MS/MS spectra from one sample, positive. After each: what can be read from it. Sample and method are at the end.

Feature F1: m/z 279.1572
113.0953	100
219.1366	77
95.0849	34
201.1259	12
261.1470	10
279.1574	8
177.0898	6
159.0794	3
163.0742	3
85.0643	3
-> C16H23O4+; most likely C16H22O4 as [M+H]+. No structure assigned. Elutes at 546 s.
Peaks: 279.1574 = C16H23O4+ precursor; 261.1470 = C16H21O3+ (H2O lost); 219.1366 = C14H19O2+ (C2H4O2 lost); 201.1259 = C14H17O+ (C2H6O3 lost); 177.0898 = C11H13O2+; 113.0953 = C7H13O+; 95.0849 = C7H11+

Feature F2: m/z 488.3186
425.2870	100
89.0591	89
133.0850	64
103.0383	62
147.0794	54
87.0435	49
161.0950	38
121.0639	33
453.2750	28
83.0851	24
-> C25H46NO8+; most likely C25H42O8 as [M+NH4]+. No structure assigned. Elutes at 546 s.
Peaks: 425.2870 = C24H41O6+ (CH5NO2 lost); 161.0950 = C11H13O+; 147.0794 = C10H11O+; 133.0850 = C6H13O3+; 121.0639 = C8H9O+; 103.0383 = C4H7O3+; 89.0591 = C4H9O2+; 87.0435 = C4H7O2+; 83.0851 = C6H11+

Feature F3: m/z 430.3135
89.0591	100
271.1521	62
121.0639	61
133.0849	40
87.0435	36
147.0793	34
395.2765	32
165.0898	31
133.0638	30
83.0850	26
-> Ion formula C23H44NO6+; adduct and structure open. Elutes at 547 s.
Peaks: 395.2765 = C23H39O5+ (H2O + NH3 lost); 271.1521 = C14H23O5+; 165.0898 = C10H13O2+; 147.0793 = C10H11O+; 133.0638 = C9H9O+; 121.0639 = C8H9O+; 87.0435 = C4H7O2+; 83.0850 = C6H11+

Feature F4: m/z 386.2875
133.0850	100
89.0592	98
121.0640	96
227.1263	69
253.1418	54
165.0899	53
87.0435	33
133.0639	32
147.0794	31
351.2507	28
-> C21H40NO5+; most likely C21H36O5 as [M+NH4]+. No structure assigned. Elutes at 547 s.
Peaks: 351.2507 = C21H35O4+ (H2O + NH3 lost); 227.1263 = C12H19O4+; 165.0899 = C10H13O2+; 147.0794 = C10H11O+; 133.0639 = C9H9O+; 121.0640 = C8H9O+; 87.0435 = C4H7O2+

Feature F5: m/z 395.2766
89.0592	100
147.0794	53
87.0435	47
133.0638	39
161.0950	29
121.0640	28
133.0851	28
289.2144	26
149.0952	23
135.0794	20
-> Ion formula C23H39O5+; adduct and structure open. Elutes at 547 s.
Peaks: 289.2144 = C19H29O2+; 161.0950 = C11H13O+; 149.0952 = C10H13O+; 147.0794 = C10H11O+; 135.0794 = C9H11O+; 133.0638 = C9H9O+; 121.0640 = C8H9O+; 87.0435 = C4H7O2+

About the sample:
Source given for the study: environmental samples
MS platform: Q Exactive
Sample: bloom: 3; setting: BEAST 2018 mesocosm experiment; material: seawater dissolved organic matter; extract: PPL solid-phase extraction
Data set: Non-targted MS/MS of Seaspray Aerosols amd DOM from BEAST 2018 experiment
